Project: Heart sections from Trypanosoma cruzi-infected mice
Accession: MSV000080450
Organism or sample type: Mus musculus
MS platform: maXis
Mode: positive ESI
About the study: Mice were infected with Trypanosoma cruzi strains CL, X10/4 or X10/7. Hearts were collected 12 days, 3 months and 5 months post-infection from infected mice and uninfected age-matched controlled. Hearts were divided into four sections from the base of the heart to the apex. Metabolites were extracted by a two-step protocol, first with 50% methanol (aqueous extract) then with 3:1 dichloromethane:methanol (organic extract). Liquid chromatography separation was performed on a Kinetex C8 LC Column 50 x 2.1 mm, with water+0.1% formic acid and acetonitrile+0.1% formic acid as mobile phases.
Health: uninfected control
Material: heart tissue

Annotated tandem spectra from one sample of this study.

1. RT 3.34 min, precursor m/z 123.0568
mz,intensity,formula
78.035,7,C5H4N+ (CH3NO lost)
80.051,60,C5H6N+ (HNCO lost)
81.054,2,
96.046,17,C5H6NO+ (HCN lost)
97.049,1,
98.944,1,
105.046,1,
105.059,1,
106.029,4,C6H4NO+ (NH3 lost)
123.057,100,C6H7N2O+ (precursor)
Annotation?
[M+H]+ of C6H6N2O: Nicotinamide, NC(=O)c1cccnc1. Likely class: Pyridines and derivatives.
Chance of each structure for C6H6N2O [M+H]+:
  Nicotinamide, NC(=O)c1cccnc1: 91%
  none of these: 9%

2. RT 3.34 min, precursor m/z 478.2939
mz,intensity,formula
79.056,36,C6H7+
81.072,75,C6H9+
86.098,22,C5H12N+
98.985,42,H4O4P+
104.109,31,C5H14NO+
125.000,44,C2H6O4P+
184.074,54,C5H15NO4P+
306.286,25,
337.275,100,C21H37O3+
478.295,30,C23H45NO7P+ (precursor)
Annotation?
Composition C23H45NO7P+; not identified further. Likely class: Glycerophospholipids.

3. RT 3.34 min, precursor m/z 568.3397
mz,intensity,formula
79.056,2,
86.098,46,C5H12N+
87.101,3,
98.986,6,H4O4P+
104.109,16,C5H14NO+
125.002,44,C2H6O4P+
143.011,3,
184.075,100,C5H15NO4P+
185.077,5,
568.342,5,C30H51NO7P+ (precursor)
What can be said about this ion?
LPC 22:6, C30H50NO7P, [M+H]+; lysophosphatidylcholine by its class-specific fragments.

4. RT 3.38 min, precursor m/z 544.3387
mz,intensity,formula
86.098,56,C5H12N+
87.101,3,
98.986,8,H4O4P+
104.108,38,C5H14NO+
125.001,46,C2H6O4P+
143.012,3,
184.074,100,C5H15NO4P+
185.078,6,
258.113,3,
544.339,22,C28H51NO7P+ (precursor)
What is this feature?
Fragments are those of a lysophosphatidylcholine. Mass fits LPC 20:4, C28H50NO7P, as [M+H]+.

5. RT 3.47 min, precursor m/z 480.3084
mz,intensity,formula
83.088,16,C6H11+
86.098,45,C5H12N+
98.986,21,H4O4P+
104.108,48,C5H14NO+
125.001,53,C2H6O4P+
184.075,62,C5H15NO4P+
308.291,11,
339.290,100,C21H39O3+
340.293,22,
480.311,26,C23H47NO7P+ (precursor)
What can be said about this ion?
Composition C23H47NO7P+; not identified further. Likely class: Glycerophospholipids.

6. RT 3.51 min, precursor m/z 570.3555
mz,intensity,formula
79.056,4,C6H7+
81.073,3,
86.098,40,C5H12N+
98.985,11,H4O4P+
104.108,32,C5H14NO+
125.001,50,C2H6O4P+
184.075,100,C5H15NO4P+
185.078,6,
568.339,6,
570.357,12,C30H53NO7P+ (precursor)
Annotation?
LPC 22:5, C30H52NO7P, [M+H]+; lysophosphatidylcholine by its class-specific fragments.

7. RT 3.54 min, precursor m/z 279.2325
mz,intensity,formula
79.057,58,C6H7+
81.072,100,C6H9+
91.056,14,C7H7+
93.070,24,C7H9+
95.052,20,
95.086,44,C7H11+
105.070,33,C8H9+
109.103,17,C8H13+
121.105,27,
178.081,14,
What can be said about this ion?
Composition C18H31O2+; not identified further. Likely class: Fatty Acyls.

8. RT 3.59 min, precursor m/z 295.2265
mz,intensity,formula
79.055,73,C6H7+
81.035,100,C5H5O+
81.071,72,C6H9+
91.056,38,C7H7+
93.071,63,C7H9+
95.050,44,C6H7O+
95.088,36,C7H11+
105.047,37,
151.114,50,C10H15O+
277.219,43,C18H29O2+ (H2O lost)
Annotation?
Best ion formula, uncertain: C18H31O3+.

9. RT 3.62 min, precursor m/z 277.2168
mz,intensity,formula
79.056,100,C6H7+
81.034,62,C5H5O+
81.071,64,C6H9+
91.055,50,C7H7+
93.069,37,C7H9+
95.049,12,C6H7O+
95.086,18,C7H11+
107.085,22,C8H11+
121.067,13,C8H9O+
129.076,12,
Identity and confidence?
Composition C18H29O2+; not identified further.

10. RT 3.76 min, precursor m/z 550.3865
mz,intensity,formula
86.097,56,C5H12N+
97.101,3,
98.985,4,
104.107,25,C5H14NO+
125.001,53,C2H6O4P+
143.012,5,C2H8O5P+
184.075,100,C5H15NO4P+
185.079,7,
532.378,3,
550.390,20,C28H57NO7P+ (precursor)
Best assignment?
Level 3: LPC 20:1 | C28H56NO7P | [M+H]+.

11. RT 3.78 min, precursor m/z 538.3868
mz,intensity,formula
86.098,66,C5H12N+
87.102,3,
98.986,5,H4O4P+
104.109,47,C5H14NO+
125.001,60,C2H6O4P+
143.014,4,
184.075,100,C5H15NO4P+
185.078,5,
520.379,3,
538.390,16,C27H57NO7P+ (precursor)
What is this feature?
Lipid: LPC 19:0 (C27H56NO7P, [M+H]+).

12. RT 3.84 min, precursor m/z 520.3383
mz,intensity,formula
86.098,58,C5H12N+
87.102,4,
98.986,4,H4O4P+
104.109,29,C5H14NO+
125.002,52,C2H6O4P+
143.012,4,C2H8O5P+
184.075,100,C5H15NO4P+
185.079,4,
341.306,3,
520.340,4,C26H51NO7P+ (precursor)
Identity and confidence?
Lipid: LPC 18:2 (C26H50NO7P, [M+H]+). The chain is known only by its carbons and double bonds.

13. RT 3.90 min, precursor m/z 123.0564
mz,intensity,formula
78.036,11,C5H4N+ (CH3NO lost)
80.051,50,C5H6N+ (HNCO lost)
81.054,5,
96.046,17,C5H6NO+ (HCN lost)
102.122,1,
105.924,1,
106.028,2,
108.984,1,
119.960,1,
123.056,100,C6H7N2O+ (precursor)
Annotation?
[M+H]+ of C6H6N2O: Nicotinamide, NC(=O)c1cccnc1. Likely class: Pyridines and derivatives.
Chance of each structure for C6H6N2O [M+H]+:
  Nicotinamide, NC(=O)c1cccnc1: 90%
  none of these: 10%

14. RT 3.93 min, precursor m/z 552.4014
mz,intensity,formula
86.098,61,C5H12N+
95.086,3,
98.986,9,H4O4P+
104.108,28,C5H14NO+
125.001,37,C2H6O4P+
126.007,4,
184.074,100,C5H15NO4P+
185.078,4,
534.400,4,C28H57NO6P+ (H2O lost)
552.401,25,
What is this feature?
LPC 20:0, C28H58NO7P, [M+H]+; lysophosphatidylcholine by its class-specific fragments.

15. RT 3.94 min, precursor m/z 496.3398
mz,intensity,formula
86.098,43,C5H12N+
87.101,3,
98.986,7,H4O4P+
104.109,34,C5H14NO+
125.002,50,C2H6O4P+
143.011,3,
184.075,100,C5H15NO4P+
185.080,6,
313.276,3,
496.339,13,C24H51NO7P+ (precursor)
Best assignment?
Fragments are those of a lysophosphatidylcholine. Mass fits LPC 16:0, C24H50NO7P, as [M+H]+.

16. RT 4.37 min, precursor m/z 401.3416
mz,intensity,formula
81.071,81,C6H9+
93.071,39,C7H9+
95.087,100,C7H11+
105.072,30,C8H9+
107.088,23,C8H11+
119.087,27,C9H11+
121.103,25,C9H13+
159.119,24,C12H15+
383.336,24,C27H43O+ (H2O lost)
401.342,82,C27H45O2+ (precursor)
Which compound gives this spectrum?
C27H45O2+; most likely C27H44O2 as [M+H]+. No structure assigned. Likely class: Steroids and steroid derivatives.
Chance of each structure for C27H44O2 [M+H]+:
  7-Oxocholesterol, CC(C)CCCC(C)C1CCC2C3C(=O)C=C4CC(O)CCC4(C)C3CCC12C: 33%
  alfacalcidol, C=C1C(=CC=C2CCCC3(C)C2CCC3C(C)CCCC(C)C)CC(O)CC1O: 12%
  5.alpha.Cholest-7-ene-3.beta.ol-6-one, CC(C)CCCC(C)C1CCC2C3=CC(=O)C4CC(O)CCC4(C)C3CCC21C: 10%
  CC(C)CCCC(C)C1CCC2C3CCC4C(O)C(=O)C=CC4(C)C3CCC12C: 9%
  CC(C)CCCC(C)C1CCC2C3CCC4CC(=O)C(=O)CC4(C)C3CCC12C: 4%
  none of these: 32%

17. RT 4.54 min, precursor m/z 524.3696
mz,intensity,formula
86.062,10,C4H8NO+
86.098,36,C5H12N+
98.985,17,H4O4P+
104.108,43,C5H14NO+
125.001,47,C2H6O4P+
155.012,7,C3H8O5P+
184.075,100,C5H15NO4P+
185.077,15,
341.303,7,
524.370,8,
What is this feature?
[M+H]+ of LPC 18:0, C26H54NO7P (rule-based lipid annotation). Branching and the place of the chain on the backbone are not determined.

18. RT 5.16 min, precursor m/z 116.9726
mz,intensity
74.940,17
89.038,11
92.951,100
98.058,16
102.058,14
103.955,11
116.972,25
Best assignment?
Unknown.

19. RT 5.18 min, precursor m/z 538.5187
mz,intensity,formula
81.074,7,
82.066,26,C5H8N+
96.083,11,C6H10N+
252.269,8,C17H34N+
264.269,100,C18H34N+
265.274,22,
282.281,24,C18H36NO+
283.289,9,
520.506,8,
521.506,7,
What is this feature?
ceramide; Cer 18:1;O2/16:0; C34H67NO3; [M+H]+.
